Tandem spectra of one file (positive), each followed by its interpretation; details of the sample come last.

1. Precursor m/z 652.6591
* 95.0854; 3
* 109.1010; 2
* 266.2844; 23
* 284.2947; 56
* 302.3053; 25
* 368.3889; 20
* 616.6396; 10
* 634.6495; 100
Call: Cer 42:0;O2, C42H85NO3, [M+H]+ (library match). Only the total of carbons and double bonds is known. Belongs to ceramide. Eluted at 25.7 min.
Assigned peaks: 95.0854: C7H11+; 109.1010: C8H13+; 266.2844: C18H36N+; 284.2947: C18H38NO+; 302.3053: C18H40NO2+; 368.3889: C24H50NO+; 616.6396: C42H82NO+; 634.6495: C42H84NO2+

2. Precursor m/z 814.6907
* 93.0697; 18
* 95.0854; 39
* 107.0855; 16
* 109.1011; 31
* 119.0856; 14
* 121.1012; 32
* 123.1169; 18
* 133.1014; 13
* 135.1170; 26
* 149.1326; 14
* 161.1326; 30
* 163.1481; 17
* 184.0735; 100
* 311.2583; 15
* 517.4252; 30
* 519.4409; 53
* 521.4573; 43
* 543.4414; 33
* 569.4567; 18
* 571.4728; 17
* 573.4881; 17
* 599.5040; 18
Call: triacylglycerol; TG 48:5; C51H88O6; [M+NH4]+. Eluted at 25.7 min.
Assigned peaks: 93.0697: C7H9+; 95.0854: C7H11+; 107.0855: C8H11+; 109.1011: C8H13+; 119.0856: C9H11+; 121.1012: C9H13+; 123.1169: C9H15+; 133.1014: C10H13+; 135.1170: C10H15+; 149.1326: C11H17+; 161.1326: C12H17+; 163.1481: C12H19+; 311.2583: C19H35O3+; 517.4252: C33H57O4+; 519.4409: C33H59O4+; 521.4573: C33H61O4+; 543.4414: C35H59O4+; 569.4567: C37H61O4+; 571.4728: C37H63O4+; 573.4881: C37H65O4+; 599.5040: C39H67O4+

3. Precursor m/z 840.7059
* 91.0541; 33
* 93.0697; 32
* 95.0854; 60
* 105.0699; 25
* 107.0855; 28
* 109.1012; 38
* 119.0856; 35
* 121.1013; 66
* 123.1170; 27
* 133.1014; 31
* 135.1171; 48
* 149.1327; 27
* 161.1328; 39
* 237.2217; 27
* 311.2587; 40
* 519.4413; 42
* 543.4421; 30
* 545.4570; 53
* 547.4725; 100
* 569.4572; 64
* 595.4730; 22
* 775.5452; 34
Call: triacylglycerol; TG 50:6; C53H90O6; [M+NH4]+. Eluted at 25.8 min.
Assigned peaks: 91.0541: C7H7+; 93.0697: C7H9+; 95.0854: C7H11+; 105.0699: C8H9+; 107.0855: C8H11+; 109.1012: C8H13+; 119.0856: C9H11+; 121.1013: C9H13+; 123.1170: C9H15+; 133.1014: C10H13+; 135.1171: C10H15+; 149.1327: C11H17+; 161.1328: C12H17+; 237.2217: C16H29O+; 311.2587: C19H35O3+; 519.4413: C33H59O4+; 543.4421: C35H59O4+; 545.4570: C35H61O4+; 547.4725: C35H63O4+; 569.4572: C37H61O4+; 595.4730: C39H63O4+

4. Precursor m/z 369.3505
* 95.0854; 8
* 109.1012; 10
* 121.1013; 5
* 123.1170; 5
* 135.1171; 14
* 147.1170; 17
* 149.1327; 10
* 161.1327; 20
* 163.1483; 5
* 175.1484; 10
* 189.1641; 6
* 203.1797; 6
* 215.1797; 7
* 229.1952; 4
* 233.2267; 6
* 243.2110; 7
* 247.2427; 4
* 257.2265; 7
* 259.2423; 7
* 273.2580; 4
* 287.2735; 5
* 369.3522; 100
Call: The ion is C27H45+. Likely class: Steroids and steroid derivatives. (p = 1.00). Eluted at 25.8 min.
Assigned peaks: 95.0854: C7H11+; 109.1012: C8H13+; 121.1013: C9H13+; 123.1170: C9H15+; 135.1171: C10H15+; 147.1170: C11H15+; 149.1327: C11H17+; 161.1327: C12H17+; 163.1483: C12H19+; 175.1484: C13H19+; 189.1641: C14H21+; 203.1797: C15H23+; 215.1797: C16H23+; 229.1952: C17H25+; 233.2267: C17H29+; 243.2110: C18H27+; 247.2427: C18H31+; 257.2265: C19H29+; 259.2423: C19H31+; 273.2580: C20H33+; 287.2735: C21H35+; 369.3522: precursor

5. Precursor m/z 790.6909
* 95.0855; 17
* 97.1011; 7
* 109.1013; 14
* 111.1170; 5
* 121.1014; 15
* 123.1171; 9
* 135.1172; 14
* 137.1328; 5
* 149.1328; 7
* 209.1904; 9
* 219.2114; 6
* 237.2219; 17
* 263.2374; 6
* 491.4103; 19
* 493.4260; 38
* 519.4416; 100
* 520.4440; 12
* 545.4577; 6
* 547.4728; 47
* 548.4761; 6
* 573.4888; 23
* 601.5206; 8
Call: [M+NH4]+ of TG 46:3, C49H88O6 (rule-based lipid annotation). Eluted at 25.9 min.
Assigned peaks: 95.0855: C7H11+; 97.1011: C7H13+; 109.1013: C8H13+; 111.1170: C8H15+; 121.1014: C9H13+; 123.1171: C9H15+; 135.1172: C10H15+; 137.1328: C10H17+; 149.1328: C11H17+; 209.1904: C14H25O+; 219.2114: C16H27+; 237.2219: C16H29O+; 263.2374: C18H31O+; 491.4103: C31H55O4+; 493.4260: C31H57O4+; 519.4416: C33H59O4+; 545.4577: C35H61O4+; 547.4728: C35H63O4+; 573.4888: C37H65O4+; 601.5206: C39H69O4+

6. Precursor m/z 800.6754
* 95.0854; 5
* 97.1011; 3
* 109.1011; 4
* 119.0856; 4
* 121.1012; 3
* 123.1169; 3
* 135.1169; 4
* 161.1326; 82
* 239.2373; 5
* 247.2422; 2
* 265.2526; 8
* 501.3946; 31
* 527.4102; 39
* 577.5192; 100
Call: Best ion formula, uncertain: C50H90NO6+. Eluted at 26.1 min.
Assigned peaks: 95.0854: C7H11+; 109.1011: C8H13+; 119.0856: C9H11+; 161.1326: C12H17+; 239.2373: C16H31O+; 265.2526: C18H33O+; 501.3946: C32H53O4+; 527.4102: C34H55O4+; 577.5192: C37H69O4+

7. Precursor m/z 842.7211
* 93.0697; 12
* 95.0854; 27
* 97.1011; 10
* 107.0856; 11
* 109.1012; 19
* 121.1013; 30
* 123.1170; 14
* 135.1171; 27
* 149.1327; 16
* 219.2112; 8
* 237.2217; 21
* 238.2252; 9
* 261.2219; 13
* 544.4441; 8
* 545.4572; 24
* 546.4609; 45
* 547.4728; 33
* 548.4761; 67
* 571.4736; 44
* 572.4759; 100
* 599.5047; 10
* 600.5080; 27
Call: Level 3: TG 50:5 | C53H92O6 | [M+NH4]+. Eluted at 26.1 min.
Assigned peaks: 93.0697: C7H9+; 95.0854: C7H11+; 97.1011: C7H13+; 107.0856: C8H11+; 109.1012: C8H13+; 121.1013: C9H13+; 123.1170: C9H15+; 135.1171: C10H15+; 149.1327: C11H17+; 219.2112: C16H27+; 237.2217: C16H29O+; 261.2219: C18H29O+; 545.4572: C35H61O4+; 547.4728: C35H63O4+; 571.4736: C37H63O4+; 599.5047: C39H67O4+

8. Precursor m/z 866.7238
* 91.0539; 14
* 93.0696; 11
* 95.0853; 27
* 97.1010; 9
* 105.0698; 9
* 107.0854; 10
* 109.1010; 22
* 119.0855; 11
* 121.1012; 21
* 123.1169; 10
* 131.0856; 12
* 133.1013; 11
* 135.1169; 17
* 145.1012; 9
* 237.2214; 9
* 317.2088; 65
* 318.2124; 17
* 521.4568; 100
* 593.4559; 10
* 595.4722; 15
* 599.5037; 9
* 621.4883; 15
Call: triacylglycerol; TG 52:7; C55H92O6; [M+NH4]+. Eluted at 26.2 min.
Assigned peaks: 91.0539: C7H7+; 93.0696: C7H9+; 95.0853: C7H11+; 97.1010: C7H13+; 105.0698: C8H9+; 107.0854: C8H11+; 109.1010: C8H13+; 119.0855: C9H11+; 121.1012: C9H13+; 123.1169: C9H15+; 131.0856: C10H11+; 133.1013: C10H13+; 135.1169: C10H15+; 145.1012: C11H13+; 237.2214: C16H29O+; 521.4568: C33H61O4+; 593.4559: C39H61O4+; 595.4722: C39H63O4+; 599.5037: C39H67O4+; 621.4883: C41H65O4+

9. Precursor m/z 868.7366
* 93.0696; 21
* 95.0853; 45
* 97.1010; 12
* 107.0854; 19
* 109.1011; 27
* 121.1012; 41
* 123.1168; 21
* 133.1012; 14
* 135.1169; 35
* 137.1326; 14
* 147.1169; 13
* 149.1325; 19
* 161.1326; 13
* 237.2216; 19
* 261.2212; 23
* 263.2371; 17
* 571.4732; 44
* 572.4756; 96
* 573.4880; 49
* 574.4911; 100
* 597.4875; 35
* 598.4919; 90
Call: Lipid: TG 52:6 (C55H94O6, [M+NH4]+). Eluted at 26.2 min.
Assigned peaks: 93.0696: C7H9+; 95.0853: C7H11+; 97.1010: C7H13+; 107.0854: C8H11+; 109.1011: C8H13+; 121.1012: C9H13+; 123.1168: C9H15+; 133.1012: C10H13+; 135.1169: C10H15+; 137.1326: C10H17+; 147.1169: C11H15+; 149.1325: C11H17+; 161.1326: C12H17+; 237.2216: C16H29O+; 261.2212: C18H29O+; 263.2371: C18H31O+; 571.4732: C37H63O4+; 573.4880: C37H65O4+; 597.4875: C39H65O4+

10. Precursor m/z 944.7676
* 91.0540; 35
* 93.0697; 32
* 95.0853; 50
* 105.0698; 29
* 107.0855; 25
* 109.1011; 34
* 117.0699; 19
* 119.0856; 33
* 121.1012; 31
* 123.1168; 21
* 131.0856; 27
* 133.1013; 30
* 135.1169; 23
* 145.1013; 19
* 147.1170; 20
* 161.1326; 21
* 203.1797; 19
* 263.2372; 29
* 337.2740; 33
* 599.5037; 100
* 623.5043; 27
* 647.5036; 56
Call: Lipid: TG 58:10 (C61H98O6, [M+NH4]+). Eluted at 26.4 min.
Assigned peaks: 91.0540: C7H7+; 93.0697: C7H9+; 95.0853: C7H11+; 105.0698: C8H9+; 107.0855: C8H11+; 109.1011: C8H13+; 117.0699: C9H9+; 119.0856: C9H11+; 121.1012: C9H13+; 123.1168: C9H15+; 131.0856: C10H11+; 133.1013: C10H13+; 135.1169: C10H15+; 145.1013: C11H13+; 147.1170: C11H15+; 161.1326: C12H17+; 203.1797: C15H23+; 263.2372: C18H31O+; 337.2740: C21H37O3+; 599.5037: C39H67O4+; 623.5043: C41H67O4+; 647.5036: C43H67O4+

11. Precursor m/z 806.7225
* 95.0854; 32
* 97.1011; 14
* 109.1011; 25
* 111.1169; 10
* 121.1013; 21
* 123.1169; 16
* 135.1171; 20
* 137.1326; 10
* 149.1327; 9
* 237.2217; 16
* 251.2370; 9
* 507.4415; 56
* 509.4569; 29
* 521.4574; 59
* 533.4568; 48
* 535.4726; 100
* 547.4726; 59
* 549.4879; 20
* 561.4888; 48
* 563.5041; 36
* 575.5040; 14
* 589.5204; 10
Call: Lipid: TG 47:2 (C50H92O6, [M+NH4]+). Eluted at 26.8 min.
Assigned peaks: 95.0854: C7H11+; 97.1011: C7H13+; 109.1011: C8H13+; 111.1169: C8H15+; 121.1013: C9H13+; 123.1169: C9H15+; 135.1171: C10H15+; 137.1326: C10H17+; 149.1327: C11H17+; 237.2217: C16H29O+; 251.2370: C17H31O+; 507.4415: C32H59O4+; 509.4569: C32H61O4+; 521.4574: C33H61O4+; 533.4568: C34H61O4+; 535.4726: C34H63O4+; 547.4726: C35H63O4+; 549.4879: C35H65O4+; 561.4888: C36H65O4+; 563.5041: C36H67O4+; 575.5040: C37H67O4+; 589.5204: C38H69O4+

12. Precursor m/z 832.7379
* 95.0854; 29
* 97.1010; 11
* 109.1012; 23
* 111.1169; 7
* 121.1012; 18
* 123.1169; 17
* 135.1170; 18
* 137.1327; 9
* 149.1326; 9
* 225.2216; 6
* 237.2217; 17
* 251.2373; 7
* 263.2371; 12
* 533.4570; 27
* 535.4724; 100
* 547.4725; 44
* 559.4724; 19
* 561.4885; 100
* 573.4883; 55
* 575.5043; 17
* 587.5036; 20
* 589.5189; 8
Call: Lipid: TG 49:3 (C52H94O6, [M+NH4]+). Only the total of carbons and double bonds is known. Eluted at 26.9 min.
Assigned peaks: 95.0854: C7H11+; 97.1010: C7H13+; 109.1012: C8H13+; 111.1169: C8H15+; 121.1012: C9H13+; 123.1169: C9H15+; 135.1170: C10H15+; 137.1327: C10H17+; 149.1326: C11H17+; 225.2216: C15H29O+; 237.2217: C16H29O+; 251.2373: C17H31O+; 263.2371: C18H31O+; 533.4570: C34H61O4+; 535.4724: C34H63O4+; 547.4725: C35H63O4+; 559.4724: C36H63O4+; 561.4885: C36H65O4+; 573.4883: C37H65O4+; 575.5043: C37H67O4+; 587.5036: C38H67O4+; 589.5189: C38H69O4+

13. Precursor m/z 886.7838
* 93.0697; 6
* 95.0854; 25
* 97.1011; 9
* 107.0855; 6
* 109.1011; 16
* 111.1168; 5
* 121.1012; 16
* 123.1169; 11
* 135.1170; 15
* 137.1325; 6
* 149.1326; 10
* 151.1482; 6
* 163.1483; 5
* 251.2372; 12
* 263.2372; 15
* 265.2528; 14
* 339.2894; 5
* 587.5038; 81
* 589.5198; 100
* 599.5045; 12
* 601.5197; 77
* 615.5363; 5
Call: Lipid: TG 53:4 (C56H100O6, [M+NH4]+). Eluted at 27.4 min.
Assigned peaks: 93.0697: C7H9+; 95.0854: C7H11+; 97.1011: C7H13+; 107.0855: C8H11+; 109.1011: C8H13+; 111.1168: C8H15+; 121.1012: C9H13+; 123.1169: C9H15+; 135.1170: C10H15+; 137.1325: C10H17+; 149.1326: C11H17+; 151.1482: C11H19+; 163.1483: C12H19+; 251.2372: C17H31O+; 263.2372: C18H31O+; 265.2528: C18H33O+; 339.2894: C21H39O3+; 587.5038: C38H67O4+; 589.5198: C38H69O4+; 599.5045: C39H67O4+; 601.5197: C39H69O4+; 615.5363: C40H71O4+

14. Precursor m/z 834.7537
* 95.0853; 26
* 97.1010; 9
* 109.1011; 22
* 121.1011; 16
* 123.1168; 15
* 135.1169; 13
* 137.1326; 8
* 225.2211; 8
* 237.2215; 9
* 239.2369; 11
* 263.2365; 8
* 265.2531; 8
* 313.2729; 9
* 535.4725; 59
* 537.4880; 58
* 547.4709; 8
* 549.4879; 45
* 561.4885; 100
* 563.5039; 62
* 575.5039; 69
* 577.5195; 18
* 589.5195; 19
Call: triacylglycerol; TG 49:2; C52H96O6; [M+NH4]+. Only the total of carbons and double bonds is known. Eluted at 27.5 min.
Assigned peaks: 95.0853: C7H11+; 97.1010: C7H13+; 109.1011: C8H13+; 121.1011: C9H13+; 123.1168: C9H15+; 135.1169: C10H15+; 137.1326: C10H17+; 225.2211: C15H29O+; 237.2215: C16H29O+; 239.2369: C16H31O+; 263.2365: C18H31O+; 265.2531: C18H33O+; 313.2729: C19H37O3+; 535.4725: C34H63O4+; 537.4880: C34H65O4+; 547.4709: C35H63O4+; 549.4879: C35H65O4+; 561.4885: C36H65O4+; 563.5039: C36H67O4+; 575.5039: C37H67O4+; 577.5195: C37H69O4+; 589.5195: C38H69O4+

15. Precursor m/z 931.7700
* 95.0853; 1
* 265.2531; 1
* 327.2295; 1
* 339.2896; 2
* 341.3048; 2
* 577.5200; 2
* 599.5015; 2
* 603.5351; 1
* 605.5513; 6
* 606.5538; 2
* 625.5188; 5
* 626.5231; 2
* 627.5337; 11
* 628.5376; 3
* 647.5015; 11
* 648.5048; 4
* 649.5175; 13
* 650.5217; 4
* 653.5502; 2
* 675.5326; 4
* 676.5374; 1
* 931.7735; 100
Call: Ion C59H104NaO6+, likely [M+Na]+ of C59H104O6; structure open. Likely class: Glycerolipids. (p = 0.93). Eluted at 27.9 min.
Assigned peaks: 95.0853: C7H11+; 265.2531: C18H33O+; 327.2295: C20H32NaO2+; 339.2896: C21H39O3+; 341.3048: C21H41O3+; 577.5200: C37H69O4+; 603.5351: C39H71O4+; 605.5513: C39H73O4+; 647.5015: C41H68NaO4+; 675.5326: C43H72NaO4+; 931.7735: precursor

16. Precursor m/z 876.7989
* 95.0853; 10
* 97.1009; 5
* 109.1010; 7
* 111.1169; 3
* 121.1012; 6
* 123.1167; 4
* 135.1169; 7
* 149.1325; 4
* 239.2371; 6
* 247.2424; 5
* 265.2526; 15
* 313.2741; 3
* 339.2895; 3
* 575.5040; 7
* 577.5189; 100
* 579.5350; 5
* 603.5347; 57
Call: Lipid: TG 52:2 (C55H102O6, [M+NH4]+). Only the total of carbons and double bonds is known. Eluted at 28.2 min.
Assigned peaks: 95.0853: C7H11+; 97.1009: C7H13+; 109.1010: C8H13+; 121.1012: C9H13+; 123.1167: C9H15+; 135.1169: C10H15+; 239.2371: C16H31O+; 247.2424: C18H31+; 265.2526: C18H33O+; 575.5040: C37H67O4+; 577.5189: C37H69O4+; 579.5350: C37H71O4+; 603.5347: C39H71O4+

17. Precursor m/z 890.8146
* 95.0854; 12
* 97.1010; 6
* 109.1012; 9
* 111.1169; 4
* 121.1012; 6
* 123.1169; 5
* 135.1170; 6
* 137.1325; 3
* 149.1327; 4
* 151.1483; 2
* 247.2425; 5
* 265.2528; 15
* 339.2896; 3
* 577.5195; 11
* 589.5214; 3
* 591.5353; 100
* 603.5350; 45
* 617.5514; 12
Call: triacylglycerol; TG 53:2; C56H104O6; [M+NH4]+. Eluted at 28.2 min.
Assigned peaks: 95.0854: C7H11+; 97.1010: C7H13+; 109.1012: C8H13+; 111.1169: C8H15+; 121.1012: C9H13+; 123.1169: C9H15+; 135.1170: C10H15+; 247.2425: C18H31+; 265.2528: C18H33O+; 577.5195: C37H69O4+; 591.5353: C38H71O4+; 603.5350: C39H71O4+; 617.5514: C40H73O4+

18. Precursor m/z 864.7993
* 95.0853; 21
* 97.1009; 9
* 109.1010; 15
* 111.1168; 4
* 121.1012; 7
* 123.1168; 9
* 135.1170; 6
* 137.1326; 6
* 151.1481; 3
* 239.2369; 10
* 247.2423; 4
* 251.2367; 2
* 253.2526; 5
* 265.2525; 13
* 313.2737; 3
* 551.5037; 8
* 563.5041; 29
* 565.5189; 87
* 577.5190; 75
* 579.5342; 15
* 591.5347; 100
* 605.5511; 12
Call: Lipid: TG 51:1 (C54H102O6, [M+NH4]+). Eluted at 28.4 min.
Assigned peaks: 95.0853: C7H11+; 97.1009: C7H13+; 109.1010: C8H13+; 111.1168: C8H15+; 121.1012: C9H13+; 123.1168: C9H15+; 135.1170: C10H15+; 137.1326: C10H17+; 239.2369: C16H31O+; 247.2423: C18H31+; 253.2526: C17H33O+; 265.2525: C18H33O+; 551.5037: C35H67O4+; 563.5041: C36H67O4+; 565.5189: C36H69O4+; 577.5190: C37H69O4+; 579.5342: C37H71O4+; 591.5347: C38H71O4+; 605.5511: C39H73O4+

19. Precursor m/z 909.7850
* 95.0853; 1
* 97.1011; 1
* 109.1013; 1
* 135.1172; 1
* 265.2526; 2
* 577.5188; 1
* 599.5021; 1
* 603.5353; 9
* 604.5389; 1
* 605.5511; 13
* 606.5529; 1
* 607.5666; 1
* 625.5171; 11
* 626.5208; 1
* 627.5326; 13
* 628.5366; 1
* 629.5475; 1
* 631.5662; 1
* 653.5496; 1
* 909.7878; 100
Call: Ion C57H106NaO6+, likely [M+Na]+ of C57H106O6; structure open. Likely class: Glycerolipids. (p = 0.95). Eluted at 28.7 min.
Assigned peaks: 95.0853: C7H11+; 97.1011: C7H13+; 109.1013: C8H13+; 135.1172: C10H15+; 265.2526: C18H33O+; 603.5353: C39H71O4+; 605.5511: C39H73O4+; 607.5666: C39H75O4+; 625.5171: C39H70NaO4+; 629.5475: C39H74NaO4+; 653.5496: C41H74NaO4+; 909.7878: precursor

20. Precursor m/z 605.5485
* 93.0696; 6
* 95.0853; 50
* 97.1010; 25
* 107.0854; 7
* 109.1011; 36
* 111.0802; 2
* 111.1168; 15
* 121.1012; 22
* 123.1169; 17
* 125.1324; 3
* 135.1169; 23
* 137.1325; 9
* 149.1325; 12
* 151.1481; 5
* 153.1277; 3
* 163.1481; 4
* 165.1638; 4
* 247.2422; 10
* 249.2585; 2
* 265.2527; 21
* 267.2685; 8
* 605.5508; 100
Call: The ion is C39H73O4+. Likely class: Glycerolipids. (p = 0.96). Eluted at 28.7 min.
Assigned peaks: 93.0696: C7H9+; 95.0853: C7H11+; 97.1010: C7H13+; 107.0854: C8H11+; 109.1011: C8H13+; 111.0802: C7H11O+; 111.1168: C8H15+; 121.1012: C9H13+; 123.1169: C9H15+; 125.1324: C9H17+; 135.1169: C10H15+; 137.1325: C10H17+; 149.1325: C11H17+; 151.1481: C11H19+; 153.1277: C10H17O+; 163.1481: C12H19+; 165.1638: C12H21+; 247.2422: C18H31+; 249.2585: C18H33+; 265.2527: C18H33O+; 267.2685: C18H35O+; 605.5508: precursor

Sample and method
Organism: Homo sapiens
Instrument: LTQ Velos ETD
Preparation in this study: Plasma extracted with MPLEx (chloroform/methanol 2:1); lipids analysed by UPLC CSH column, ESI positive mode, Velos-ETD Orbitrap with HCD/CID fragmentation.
Material: blood plasma
Clinical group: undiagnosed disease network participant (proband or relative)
Method: LC-MS/MS lipidomics, positive mode
Project: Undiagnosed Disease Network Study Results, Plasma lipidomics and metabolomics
